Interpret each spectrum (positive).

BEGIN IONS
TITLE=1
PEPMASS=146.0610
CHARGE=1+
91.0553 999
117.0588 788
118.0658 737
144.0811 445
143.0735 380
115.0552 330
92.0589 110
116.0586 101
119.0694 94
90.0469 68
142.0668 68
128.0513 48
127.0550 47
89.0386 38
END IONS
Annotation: Composition C9H8NO+; not identified further. Possibly formed in the source. Observed at 0.9 min.
Assigned peaks: m/z 91.0553 C7H7+ (loss of C2HNO); m/z 117.0588 C8H7N+•; m/z 118.0658 C8H8N+ (loss of CO); m/z 128.0513 C9H6N+ (loss of H2O)

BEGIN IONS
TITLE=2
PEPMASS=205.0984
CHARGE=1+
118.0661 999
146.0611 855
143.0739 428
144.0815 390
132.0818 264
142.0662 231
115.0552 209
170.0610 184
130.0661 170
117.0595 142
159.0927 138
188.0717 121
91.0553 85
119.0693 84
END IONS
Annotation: C11H12N2O2, seen as [M+H]+. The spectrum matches Tryptophan, NC(Cc1c[nH]c2ccccc12)C(=O)O (MSI level 2). Stereochemistry is not determined. (Organoheterocyclic compounds > Indoles and derivatives). Observed at 0.9 min.
Assigned peaks: m/z 91.0553 C7H7+ (loss of C4H6N2O2); m/z 115.0552 C9H7+ (loss of C2H6N2O2); m/z 118.0661 C8H8N+ (*c1c[nH]c2ccccc12); m/z 130.0661 C9H8N+ indolylmethyl (quinolinium); m/z 132.0818 C9H10N+ (*Cc1c[nH]c2ccccc12); m/z 142.0662 C10H8N+ (loss of CH5NO2); m/z 143.0739 C10H9N+•; m/z 144.0815 C10H10N+ (loss of CH3NO2); m/z 146.0611 C9H8NO+ (loss of C2H5NO); m/z 159.0927 C10H11N2+ tryptophan immonium; m/z 170.0610 C11H8NO+ (loss of H2O + NH3); m/z 188.0717 C11H10NO2+ (loss of NH3)

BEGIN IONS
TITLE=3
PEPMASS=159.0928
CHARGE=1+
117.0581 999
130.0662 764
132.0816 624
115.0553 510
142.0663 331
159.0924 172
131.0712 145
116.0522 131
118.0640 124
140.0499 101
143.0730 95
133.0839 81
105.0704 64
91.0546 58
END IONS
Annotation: Ion C10H11N2+, likely [M+H]+ of C10H10N2; structure open. Observed at 0.9 min.
Candidates for C10H10N2 [M+H]+, with the chance of each: 1,2,3,4-tetrahydropyrrolo[2,3-b]indole, c1ccc2c3c([nH]c2c1)NCC3 (39%); 3-(aziridin-2-yl)-1H-indole, c1ccc2c(C3CN3)c[nH]c2c1 (10%); 2-(1H-indol-3-yl)ethanimine, N=CCc1c[nH]c2ccccc12 (6%); other (45%)
Assigned peaks: m/z 91.0546 C7H7+ (loss of C3H4N2); m/z 105.0704 C8H9+ (loss of C2H2N2); m/z 115.0553 C9H7+ (loss of CH4N2); m/z 117.0581 C8H7N+•; m/z 130.0662 C9H8N+ (loss of CH3N); m/z 132.0816 C9H10N+ (loss of HCN); m/z 142.0663 C10H8N+ (loss of NH3); m/z 159.0924 C10H11N2+ precursor

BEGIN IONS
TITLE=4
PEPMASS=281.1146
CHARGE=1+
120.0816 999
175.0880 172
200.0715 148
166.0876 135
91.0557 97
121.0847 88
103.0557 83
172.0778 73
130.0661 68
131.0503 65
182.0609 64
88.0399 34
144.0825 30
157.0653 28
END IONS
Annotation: [M+H]+ of Asp-Phe (C13H16N2O5); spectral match. NC(CC(=O)O)C(=O)NC(Cc1ccccc1)C(=O)O. (Organic acids and derivatives > Carboxylic acids and derivatives). Observed at 1.0 min.
Assigned peaks: m/z 88.0399 C3H6NO2+ (loss of C10H11NO3); m/z 91.0557 C7H7+ benzyl/tropylium; m/z 103.0557 C8H7+ (loss of C5H10N2O5); m/z 120.0816 C8H10N+ phenylalanine immonium; m/z 130.0661 C9H8N+ (loss of C4H9NO5); m/z 131.0503 C9H7O+ (loss of C4H10N2O4); m/z 144.0825 C10H10N+ (loss of C3H7NO5); m/z 157.0653 C11H9O+ (loss of C2H8N2O4); m/z 166.0876 C9H12NO2+ (*NC(Cc1ccccc1)C(=O)O); m/z 172.0778 C11H10NO+ (loss of C2H7NO4); m/z 175.0880 C10H11N2O+ (loss of C3H6O4); m/z 182.0609 C12H8NO+ (loss of CH9NO4); m/z 200.0715 C12H10NO2+ (loss of CH7NO3)

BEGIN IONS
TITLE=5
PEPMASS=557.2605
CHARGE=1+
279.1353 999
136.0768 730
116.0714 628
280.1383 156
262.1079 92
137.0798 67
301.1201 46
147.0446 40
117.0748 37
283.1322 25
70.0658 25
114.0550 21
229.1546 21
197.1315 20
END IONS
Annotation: Composition C28H37N4O8+; not identified further. Observed at 0.8 min.
Assigned peaks: m/z 116.0714 C5H10NO2+; m/z 136.0768 C8H10NO+; m/z 279.1353 C14H19N2O4+; m/z 301.1201 C16H17N2O4+

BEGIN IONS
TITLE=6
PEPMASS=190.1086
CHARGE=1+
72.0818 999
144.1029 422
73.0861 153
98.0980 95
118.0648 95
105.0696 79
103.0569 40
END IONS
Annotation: Composition C8H16NO4+; not identified further. Likely class: Carboxylic acids and derivatives. Observed at 1.8 min.
Assigned peaks: m/z 72.0818 C4H10N+ (loss of C4H6O4); m/z 98.0980 C6H12N+ (loss of C2H4O4); m/z 144.1029 C7H14NO2+ (loss of CH2O2)

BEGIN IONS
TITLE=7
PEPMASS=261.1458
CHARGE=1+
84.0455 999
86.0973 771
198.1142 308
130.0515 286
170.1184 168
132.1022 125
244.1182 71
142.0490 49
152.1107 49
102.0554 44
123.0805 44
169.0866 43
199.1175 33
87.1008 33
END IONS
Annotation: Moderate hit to gamma-Glutamylleucine, CC(C)CC(NC(=O)CCC(N)C(=O)O)C(=O)O; C11H20N2O5 as [M+H]+. The formula is firmer than the structure. Observed at 1.0 min.
Assigned peaks: m/z 84.0455 C4H6NO+ (loss of C7H15NO4); m/z 86.0973 C5H12N+ (loss of C6H9NO5); m/z 130.0515 C5H8NO3+ (loss of C6H13NO2); m/z 132.1022 C6H14NO2+ (loss of C5H7NO3); m/z 170.1184 C9H16NO2+ (loss of C2H5NO3); m/z 198.1142 C10H16NO3+ (loss of CH5NO2)

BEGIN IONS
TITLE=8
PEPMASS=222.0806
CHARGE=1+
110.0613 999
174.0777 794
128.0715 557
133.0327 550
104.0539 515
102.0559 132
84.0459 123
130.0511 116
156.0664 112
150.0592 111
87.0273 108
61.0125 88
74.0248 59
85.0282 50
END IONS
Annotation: Ion C8H16NO4S+, likely [M+H]+ of C8H15NO4S; structure open. Observed at 1.4 min.
Candidates for C8H15NO4S [M+H]+, with the chance of each: N-lactoyl-Methionine, CSCCC(NC(=O)C(C)O)C(=O)O (21%); other (79%)
Assigned peaks: m/z 74.0248 C2H4NO2+ (loss of C6H12O2S); m/z 84.0459 C4H6NO+ (loss of C4H10O3S); m/z 85.0282 C4H5O2+ (loss of C4H11NO2S); m/z 87.0273 C4H7S+ (loss of C4H9NO4); m/z 102.0559 C4H8NO2+ (loss of C4H8O2S); m/z 104.0539 C4H10NS+ (loss of C4H6O4); m/z 110.0613 C6H8NO+ (loss of C2H8O3S); m/z 128.0715 C6H10NO2+ (loss of C2H6O2S); m/z 130.0511 C5H8NO3+ (loss of C3H8OS); m/z 133.0327 C5H9O2S+ (loss of C3H7NO2); m/z 150.0592 C5H12NO2S+ (loss of C3H4O2); m/z 156.0664 C7H10NO3+ (loss of CH6OS); m/z 174.0777 C7H12NO4+ (loss of CH4S)

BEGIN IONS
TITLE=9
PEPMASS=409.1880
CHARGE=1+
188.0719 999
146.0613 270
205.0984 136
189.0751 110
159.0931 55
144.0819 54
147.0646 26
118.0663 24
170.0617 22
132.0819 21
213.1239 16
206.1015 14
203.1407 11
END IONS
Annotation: Composition C22H25N4O4+; not identified further. Likely class: Indoles and derivatives. Observed at 0.9 min.
Candidates for C11H12N2O2 [2M+H]+, with the chance of each: Tryptophan, NC(Cc1c[nH]c2ccccc12)C(=O)O (30%); other (70%)
Assigned peaks: m/z 144.0819 C10H10N+; m/z 146.0613 C9H8NO+; m/z 159.0931 C10H11N2+; m/z 188.0719 C11H10NO2+; m/z 205.0984 C11H13N2O2+

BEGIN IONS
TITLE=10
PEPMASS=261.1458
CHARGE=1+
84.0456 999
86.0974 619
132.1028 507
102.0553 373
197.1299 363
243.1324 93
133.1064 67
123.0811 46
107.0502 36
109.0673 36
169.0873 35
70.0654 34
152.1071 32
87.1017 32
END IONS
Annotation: Ion C11H21N2O5+, likely [M+H]+ of C11H20N2O5; structure open. Likely class: Carboxylic acids and derivatives. Observed at 0.8 min.
Candidates for C11H20N2O5 [M+H]+, with the chance of each: Glu-Leu, CC(C)CC(NC(=O)C(N)CCC(=O)O)C(=O)O (50%); glutamylisoleucine, CCC(C)C(NC(=O)C(N)CCC(=O)O)C(=O)O (4%); other (46%)
Assigned peaks: m/z 84.0456 C4H6NO+ (loss of C7H15NO4); m/z 86.0974 C5H12N+ (loss of C6H9NO5); m/z 102.0553 C4H8NO2+ (loss of C7H13NO3); m/z 123.0811 C8H11O+ (loss of C3H10N2O4); m/z 132.1028 C6H14NO2+ (loss of C5H7NO3); m/z 197.1299 C10H17N2O2+ (loss of CH2O2 + H2O)

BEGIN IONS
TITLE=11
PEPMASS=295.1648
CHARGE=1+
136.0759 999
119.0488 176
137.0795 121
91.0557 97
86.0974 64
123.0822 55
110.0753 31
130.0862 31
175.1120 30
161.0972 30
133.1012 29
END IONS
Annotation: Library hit: H-Tyr-Leu-OH; C15H22N2O4; [M+H]+; CC(C)CC(NC(=O)C(N)Cc1ccc(O)cc1)C(=O)O. The isomer H-Tyr-Ile-OH (CCC(C)C(NC(=O)C(N)Cc1ccc(O)cc1)C(=O)O) fits about as well. Observed at 2.2 min.
Assigned peaks: m/z 86.0974 C5H12N+; m/z 91.0557 C7H7+; m/z 130.0862 C6H12NO2+ (loss of C9H11NO2); m/z 136.0759 C8H10NO+ (loss of C7H13NO3)

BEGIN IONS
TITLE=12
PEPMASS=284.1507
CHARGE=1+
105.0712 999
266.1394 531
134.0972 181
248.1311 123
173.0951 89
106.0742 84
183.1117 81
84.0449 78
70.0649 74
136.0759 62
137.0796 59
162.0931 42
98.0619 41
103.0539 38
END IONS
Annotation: Ion C14H22NO5+, likely [M+H]+ of C14H21NO5; structure open. Observed at 0.8 min.
Assigned peaks: m/z 70.0649 C4H8N+; m/z 84.0449 C4H6NO+; m/z 98.0619 C5H8NO+ (loss of C9H14O4); m/z 105.0712 C8H9+ (loss of C6H13NO5); m/z 134.0972 C9H12N+ (loss of C5H10O5); m/z 136.0759 C8H10NO+ (loss of C6H12O4); m/z 162.0931 C10H12NO+ (loss of C4H10O4); m/z 248.1311 C14H18NO3+ (loss of 2 H2O); m/z 266.1394 C14H20NO4+ (loss of H2O)

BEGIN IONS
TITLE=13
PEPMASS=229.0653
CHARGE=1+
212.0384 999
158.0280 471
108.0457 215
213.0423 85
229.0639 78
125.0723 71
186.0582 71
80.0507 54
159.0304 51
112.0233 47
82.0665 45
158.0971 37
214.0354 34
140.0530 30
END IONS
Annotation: Ion C9H13N2O3S+, likely [M+H]+ of C9H12N2O3S; structure open. Observed at 2.1 min.
Assigned peaks: m/z 80.0507 C5H6N+ (loss of C4H7NO3S); m/z 82.0665 C5H8N+ (loss of C4H5NO3S); m/z 108.0457 C6H6NO+ (loss of C3H7NO2S); m/z 112.0233 C5H6NS+ (loss of C4H7NO3); m/z 125.0723 C6H9N2O+ (loss of C3H4O2S); m/z 158.0280 C6H8NO2S+ (loss of C3H5NO); m/z 212.0384 C9H10NO3S+ (loss of NH3); m/z 229.0639 C9H13N2O3S+ precursor

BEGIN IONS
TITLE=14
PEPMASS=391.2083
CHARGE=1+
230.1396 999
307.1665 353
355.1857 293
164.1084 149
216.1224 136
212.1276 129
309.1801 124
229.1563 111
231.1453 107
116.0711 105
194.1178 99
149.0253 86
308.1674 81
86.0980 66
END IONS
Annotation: Ion C17H31N2O8+, likely [M+H]+ of C17H30N2O8; structure open. Likely class: Carboxylic acids and derivatives. Observed at 1.4 min.
Candidates for C17H30N2O8 [M+H]+, with the chance of each: CC(C)CC(NCC(=O)C(O)C(O)C(O)CO)C(=O)N1CCCC1C(=O)O (in silico) (17%); CCC(C)C(NCC(=O)C(O)C(O)C(O)CO)C(=O)N1CCCC1C(=O)O (in silico) (3%); other (80%)
Assigned peaks: m/z 86.0980 C5H12N+; m/z 116.0711 C5H10NO2+; m/z 149.0253 C8H5O3+; m/z 164.1084 C10H14NO+; m/z 194.1178 C11H16NO2+ (loss of C6H15NO6); m/z 229.1563 C11H21N2O3+ (loss of C6H10O5); m/z 230.1396 C11H20NO4+ (loss of C6H11NO4); m/z 307.1665 C16H23N2O4+ (loss of CH8O4)

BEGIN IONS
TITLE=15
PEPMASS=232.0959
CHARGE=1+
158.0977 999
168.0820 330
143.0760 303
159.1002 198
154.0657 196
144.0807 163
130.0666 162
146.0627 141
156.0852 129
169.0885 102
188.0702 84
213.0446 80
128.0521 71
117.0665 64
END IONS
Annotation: Ion C11H15NNaO3+, likely [M+Na]+ of C11H15NO3; structure open. Another ion of the same compound would help confirm this. Observed at 2.0 min.
Assigned peaks: m/z 130.0666 C9H8N+ (loss of C2H7NaO3); m/z 144.0807 C10H10N+ (loss of CH5NaO3); m/z 154.0657 C11H8N+ (loss of H7NaO3); m/z 158.0977 C11H12N+ (loss of H3NaO3); m/z 169.0885 C9H13O3+ (loss of C2H2NNa); m/z 188.0702 C9H11NNaO2+ (loss of C2H4O)

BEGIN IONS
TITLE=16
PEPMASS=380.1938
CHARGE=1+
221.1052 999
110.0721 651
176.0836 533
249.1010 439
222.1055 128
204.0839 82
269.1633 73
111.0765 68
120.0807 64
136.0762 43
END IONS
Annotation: Composition C17H26N5O5+; not identified further. Likely class: Polypeptides. Observed at 2.2 min.
Assigned peaks: m/z 110.0721 C5H8N3+; m/z 120.0807 C8H10N+; m/z 136.0762 C8H10NO+; m/z 176.0836 C9H10N3O+; m/z 204.0839 C15H10N+ (loss of C2H16N4O5); m/z 221.1052 C10H13N4O2+ (loss of C7H13NO3); m/z 249.1010 C11H13N4O3+ (loss of C6H13NO2); m/z 269.1633 C12H21N4O3+ (loss of C5H5NO2)

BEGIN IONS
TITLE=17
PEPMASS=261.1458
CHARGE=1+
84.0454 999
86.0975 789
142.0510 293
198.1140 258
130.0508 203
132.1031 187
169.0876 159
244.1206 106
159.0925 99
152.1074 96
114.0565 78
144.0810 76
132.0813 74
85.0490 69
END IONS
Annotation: Formula C11H20N2O5, ion [M+H]+. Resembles gamma-Glutamylleucine (C(CC(C)C)(NC(=O)CCC(N)C(=O)O)C(=O)O) but not peak for peak; possibly an isomer. Observed at 1.2 min.
Assigned peaks: m/z 84.0454 C4H6NO+ (loss of C7H15NO4); m/z 86.0975 C5H12N+ (loss of C6H9NO5); m/z 130.0508 C5H8NO3+ (loss of C6H13NO2); m/z 132.1031 C6H14NO2+ (loss of C5H7NO3); m/z 142.0510 C6H8NO3+ (loss of C5H13NO2); m/z 152.1074 C9H14NO+ (loss of C2H7NO4); m/z 198.1140 C10H16NO3+ (loss of CH5NO2)

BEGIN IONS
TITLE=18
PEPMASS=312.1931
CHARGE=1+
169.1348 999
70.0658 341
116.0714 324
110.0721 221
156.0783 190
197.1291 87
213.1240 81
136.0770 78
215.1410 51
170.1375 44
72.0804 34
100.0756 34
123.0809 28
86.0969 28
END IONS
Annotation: Ion C15H26N3O4+, likely [M+H]+ of C15H25N3O4; structure open. Observed at 1.0 min.
Candidates for C15H25N3O4 [M+H]+, with the chance of each: Val-pro-pro, CC(C)C(N)C(=O)N1CCCC1C(=O)N1CCCC1C(=O)O (7%); Pro-Val-Pro, CC(C)C(NC(=O)C1CCCN1)C(=O)N1CCCC1C(=O)O (5%); other (88%)
Assigned peaks: m/z 70.0658 C4H8N+; m/z 110.0721 C5H8N3+; m/z 116.0714 C5H10NO2+ (loss of C10H16N2O2); m/z 136.0770 C8H10NO+ (loss of C7H16N2O3); m/z 156.0783 C6H10N3O2+ (loss of C9H16O2); m/z 169.1348 C9H17N2O+ (loss of C6H9NO3); m/z 197.1291 C10H17N2O2+ (loss of C5H9NO2); m/z 213.1240 C10H17N2O3+ (loss of C5H9NO); m/z 215.1410 C10H19N2O3+ (loss of C5H7NO)

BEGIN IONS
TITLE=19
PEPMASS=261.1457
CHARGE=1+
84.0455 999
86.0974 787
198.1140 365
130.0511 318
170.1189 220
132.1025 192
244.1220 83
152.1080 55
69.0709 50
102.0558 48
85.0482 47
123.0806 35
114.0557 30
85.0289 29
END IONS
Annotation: [M+H]+ of C11H20N2O5. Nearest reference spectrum gamma-Glutamylleucine, CC(C)CC(NC(=O)CCC(N)C(=O)O)C(=O)O; the fit is partial, so an isomer is as likely. Observed at 1.0 min.
Assigned peaks: m/z 84.0455 C4H6NO+ (loss of C7H15NO4); m/z 86.0974 C5H12N+ (loss of C6H9NO5); m/z 130.0511 C5H8NO3+ (loss of C6H13NO2); m/z 132.1025 C6H14NO2+ (loss of C5H7NO3); m/z 152.1080 C9H14NO+ (loss of C2H7NO4); m/z 170.1189 C9H16NO2+ (loss of C2H5NO3); m/z 198.1140 C10H16NO3+ (loss of CH5NO2)

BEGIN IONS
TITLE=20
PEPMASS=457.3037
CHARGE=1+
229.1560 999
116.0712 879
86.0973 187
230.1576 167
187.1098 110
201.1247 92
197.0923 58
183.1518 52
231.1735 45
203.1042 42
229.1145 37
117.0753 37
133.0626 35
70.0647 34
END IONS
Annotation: Composition C22H41N4O6+; not identified further. Likely class: Carboxylic acids and derivatives. Observed at 1.2 min.
Assigned peaks: m/z 86.0973 C5H12N+; m/z 116.0712 C5H10NO2+; m/z 183.1518 C10H19N2O+; m/z 187.1098 C8H15N2O3+; m/z 197.0923 C9H13N2O3+; m/z 201.1247 C9H17N2O3+; m/z 203.1042 C8H15N2O4+; m/z 229.1560 C11H21N2O3+; m/z 231.1735 C11H23N2O3+

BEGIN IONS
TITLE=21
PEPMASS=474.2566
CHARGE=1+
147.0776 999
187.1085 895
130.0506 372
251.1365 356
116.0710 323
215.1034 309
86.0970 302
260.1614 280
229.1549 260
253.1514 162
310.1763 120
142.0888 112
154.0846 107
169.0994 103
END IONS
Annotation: Ion C20H36N5O8+, likely [M+H]+ of C20H35N5O8; structure open. Observed at 1.3 min.
Candidates for C20H35N5O8 [M+H]+, with the chance of each: CCC(C)C(NC(=O)C(NC(=O)C(N)CC(=O)O)C(C)C)C(=O)NC(CCC(N)=O)C(=O)O (in silico) (6%); CC(C)CC(NC(=O)C(NC(=O)C(N)CC(=O)O)C(C)C)C(=O)NC(CCC(N)=O)C(=O)O (in silico) (5%); other (89%)
Assigned peaks: m/z 86.0970 C5H12N+; m/z 116.0710 C5H10NO2+; m/z 130.0506 C5H8NO3+; m/z 147.0776 C5H11N2O3+; m/z 154.0846 C3H12N3O4+; m/z 169.0994 C8H13N2O2+; m/z 187.1085 C8H15N2O3+; m/z 215.1034 C9H15N2O4+; m/z 251.1365 C8H19N4O5+; m/z 253.1514 C8H21N4O5+; m/z 260.1614 C11H22N3O4+

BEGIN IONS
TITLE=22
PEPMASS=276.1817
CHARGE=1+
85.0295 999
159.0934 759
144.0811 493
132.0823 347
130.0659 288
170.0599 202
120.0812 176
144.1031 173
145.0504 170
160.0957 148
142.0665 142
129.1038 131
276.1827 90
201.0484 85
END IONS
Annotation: Lipid: CAR 6:0;O (C13H25NO5, [M+H]+). Observed at 1.2 min.
Assigned peaks: m/z 85.0295 C4H5O2+ (loss of C9H21NO3); m/z 120.0812 C8H10N+ (loss of C5H16O5); m/z 130.0659 C9H8N+ (loss of C4H18O5); m/z 132.0823 C9H10N+ (loss of C4H16O5); m/z 142.0665 C10H8N+ (loss of C3H18O5); m/z 144.0811 C10H10N+ (loss of C3H16O5); m/z 144.1031 C7H14NO2+ (loss of C6H12O3); m/z 145.0504 C6H9O4+ (loss of C7H17NO); m/z 276.1827 C13H26NO5+ precursor

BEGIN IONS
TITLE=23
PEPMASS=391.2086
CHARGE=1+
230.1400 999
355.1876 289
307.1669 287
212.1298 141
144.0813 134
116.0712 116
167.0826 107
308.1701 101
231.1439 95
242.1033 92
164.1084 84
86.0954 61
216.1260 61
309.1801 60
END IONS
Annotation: Ion C17H31N2O8+, likely [M+H]+ of C17H30N2O8; structure open. Likely class: Carboxylic acids and derivatives. Observed at 1.3 min.
Candidates for C17H30N2O8 [M+H]+, with the chance of each: CC(C)CC(NCC(=O)C(O)C(O)C(O)CO)C(=O)N1CCCC1C(=O)O (in silico) (17%); CCC(C)C(NCC(=O)C(O)C(O)C(O)CO)C(=O)N1CCCC1C(=O)O (in silico) (3%); other (80%)
Assigned peaks: m/z 116.0712 C5H10NO2+; m/z 144.0813 C10H10N+; m/z 164.1084 C10H14NO+; m/z 167.0826 C8H11N2O2+; m/z 212.1298 C11H18NO3+ (loss of C6H13NO5); m/z 216.1260 C10H18NO4+ (loss of C7H13NO4); m/z 230.1400 C11H20NO4+ (loss of C6H11NO4); m/z 242.1033 C11H16NO5+ (loss of C6H15NO3); m/z 307.1669 C16H23N2O4+ (loss of CH8O4); m/z 355.1876 C17H27N2O6+ (loss of 2 H2O)

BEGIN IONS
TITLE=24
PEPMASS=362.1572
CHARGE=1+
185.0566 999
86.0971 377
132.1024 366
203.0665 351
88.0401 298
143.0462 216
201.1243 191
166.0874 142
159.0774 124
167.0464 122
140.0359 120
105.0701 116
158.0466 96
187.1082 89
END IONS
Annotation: Ion C14H24N3O8+, likely [M+H]+ of C14H23N3O8; structure open. Likely class: Polypeptides. Observed at 0.8 min.
Candidates for C14H23N3O8 [M+H]+, with the chance of each: Asp-Asp-Leu, CC(C)CC(NC(=O)C(CC(=O)O)NC(=O)C(N)CC(=O)O)C(=O)O (21%); Asp-Asp-Ile, CCC(C)C(NC(=O)C(CC(=O)O)NC(=O)C(N)CC(=O)O)C(=O)O (7%); other (72%)
Assigned peaks: m/z 86.0971 C5H12N+; m/z 88.0401 C3H6NO2+; m/z 105.0701 C8H9+; m/z 132.1024 C6H14NO2+; m/z 140.0359 C6H6NO3+; m/z 143.0462 C5H7N2O3+; m/z 158.0466 C6H8NO4+; m/z 159.0774 C6H11N2O3+; m/z 166.0874 C9H12NO2+ (loss of C5H12N2O6); m/z 167.0464 C7H7N2O3+ (loss of C7H17NO5); m/z 185.0566 C7H9N2O4+ (loss of C7H15NO4); m/z 187.1082 C8H15N2O3+ (loss of C6H9NO5); m/z 201.1243 C9H17N2O3+ (loss of C5H7NO5); m/z 203.0665 C7H11N2O5+ (loss of C7H13NO3)

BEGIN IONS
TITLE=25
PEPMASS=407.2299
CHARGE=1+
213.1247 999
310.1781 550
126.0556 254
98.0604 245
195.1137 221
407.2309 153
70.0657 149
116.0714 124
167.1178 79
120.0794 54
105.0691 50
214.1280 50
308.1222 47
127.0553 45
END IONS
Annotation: Ion C20H31N4O5+, likely [M+H]+ of C20H30N4O5; structure open. Observed at 1.4 min.
Candidates for C20H30N4O5 [M+H]+, with the chance of each: O=C(O)C1CCCN1C(=O)C1CCCN1C(=O)C1CCCN1C(=O)C1CCCN1 (in silico) (22%); O=C(OC(=O)C1CCCN1C(=O)C1CCCN1)C1CCCN1C(=O)C1CCCN1 (4%); other (74%)
Assigned peaks: m/z 70.0657 C4H8N+; m/z 98.0604 C5H8NO+; m/z 116.0714 C5H10NO2+; m/z 126.0556 C6H8NO2+; m/z 127.0553 C10H7+; m/z 195.1137 C10H15N2O2+; m/z 213.1247 C10H17N2O3+ (loss of C10H14N2O2); m/z 310.1781 C15H24N3O4+ (loss of C5H7NO); m/z 407.2309 C20H31N4O5+ precursor

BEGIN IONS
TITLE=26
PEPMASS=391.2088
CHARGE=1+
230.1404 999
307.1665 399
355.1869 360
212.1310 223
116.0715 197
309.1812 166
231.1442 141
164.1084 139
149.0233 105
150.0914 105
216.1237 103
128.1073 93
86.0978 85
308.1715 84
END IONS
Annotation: Ion C17H31N2O8+, likely [M+H]+ of C17H30N2O8; structure open. Likely class: Carboxylic acids and derivatives. Observed at 1.5 min.
Candidates for C17H30N2O8 [M+H]+, with the chance of each: CC(C)CC(NCC(=O)C(O)C(O)C(O)CO)C(=O)N1CCCC1C(=O)O (in silico) (17%); CCC(C)C(NCC(=O)C(O)C(O)C(O)CO)C(=O)N1CCCC1C(=O)O (in silico) (3%); other (80%)
Assigned peaks: m/z 86.0978 C5H12N+; m/z 116.0715 C5H10NO2+; m/z 128.1073 C7H14NO+; m/z 149.0233 C8H5O3+; m/z 150.0914 C9H12NO+; m/z 164.1084 C10H14NO+; m/z 212.1310 C11H18NO3+ (loss of C6H13NO5); m/z 216.1237 C10H18NO4+ (loss of C7H13NO4); m/z 230.1404 C11H20NO4+ (loss of C6H11NO4); m/z 307.1665 C16H23N2O4+ (loss of CH8O4); m/z 355.1869 C17H27N2O6+ (loss of 2 H2O)

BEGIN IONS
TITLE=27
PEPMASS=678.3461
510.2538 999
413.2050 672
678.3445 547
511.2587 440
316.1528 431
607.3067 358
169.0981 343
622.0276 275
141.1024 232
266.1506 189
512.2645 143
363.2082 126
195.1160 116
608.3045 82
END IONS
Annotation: Not annotated. Observed at 1.2 min.

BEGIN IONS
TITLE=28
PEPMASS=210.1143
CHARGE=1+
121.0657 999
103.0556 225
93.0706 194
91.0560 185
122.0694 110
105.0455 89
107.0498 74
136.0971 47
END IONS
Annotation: Composition C11H16NO3+; not identified further. Observed at 1.9 min.
Assigned peaks: m/z 91.0560 C7H7+ (loss of C4H9NO3); m/z 93.0706 C7H9+ (loss of C4H7NO3); m/z 103.0556 C8H7+ (loss of C3H9NO3); m/z 107.0498 C7H7O+ (loss of C4H9NO2); m/z 121.0657 C8H9O+ (loss of C3H7NO2)

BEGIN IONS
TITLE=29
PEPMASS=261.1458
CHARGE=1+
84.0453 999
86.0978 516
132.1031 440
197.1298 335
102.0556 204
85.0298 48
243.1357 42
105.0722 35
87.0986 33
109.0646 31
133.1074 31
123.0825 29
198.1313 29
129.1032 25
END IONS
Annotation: Ion C11H21N2O5+, likely [M+H]+ of C11H20N2O5; structure open. Likely class: Carboxylic acids and derivatives. Observed at 0.7 min.
Candidates for C11H20N2O5 [M+H]+, with the chance of each: Glu-Leu, CC(C)CC(NC(=O)C(N)CCC(=O)O)C(=O)O (50%); glutamylisoleucine, CCC(C)C(NC(=O)C(N)CCC(=O)O)C(=O)O (4%); other (46%)
Assigned peaks: m/z 84.0453 C4H6NO+ (loss of C7H15NO4); m/z 85.0298 C4H5O2+ (loss of C7H16N2O3); m/z 86.0978 C5H12N+ (loss of C6H9NO5); m/z 102.0556 C4H8NO2+ (loss of C7H13NO3); m/z 132.1031 C6H14NO2+ (loss of C5H7NO3); m/z 197.1298 C10H17N2O2+ (loss of CH2O2 + H2O); m/z 243.1357 C11H19N2O4+ (loss of H2O)

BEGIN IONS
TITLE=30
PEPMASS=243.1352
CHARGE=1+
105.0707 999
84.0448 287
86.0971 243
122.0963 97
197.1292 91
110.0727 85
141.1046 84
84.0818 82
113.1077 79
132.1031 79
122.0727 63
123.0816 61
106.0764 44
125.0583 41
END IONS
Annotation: Ion C11H19N2O4+, likely [M+H]+ of C11H18N2O4; structure open. Observed at 0.8 min.
Assigned peaks: m/z 84.0448 C4H6NO+ (loss of C7H13NO3); m/z 84.0818 C5H10N+ (loss of C6H9NO4); m/z 86.0971 C5H12N+ (loss of C6H7NO4); m/z 105.0707 C8H9+ (loss of C3H10N2O4); m/z 113.1077 C6H13N2+ (loss of C5H6O4); m/z 122.0963 C8H12N+ (loss of C3H7NO4); m/z 123.0816 C8H11O+ (loss of C3H8N2O3); m/z 132.1031 C6H14NO2+ (loss of C5H5NO2); m/z 197.1292 C10H17N2O2+ (loss of CH2O2)

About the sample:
Organism listed for the study: Homo sapiens
Mass spectrometer: maXis
Material: pork.salami
Extract: ethanol
Method: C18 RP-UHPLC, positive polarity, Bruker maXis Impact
Dataset: CIAO C18-LC-MS/MS Positive Polarity
Accession: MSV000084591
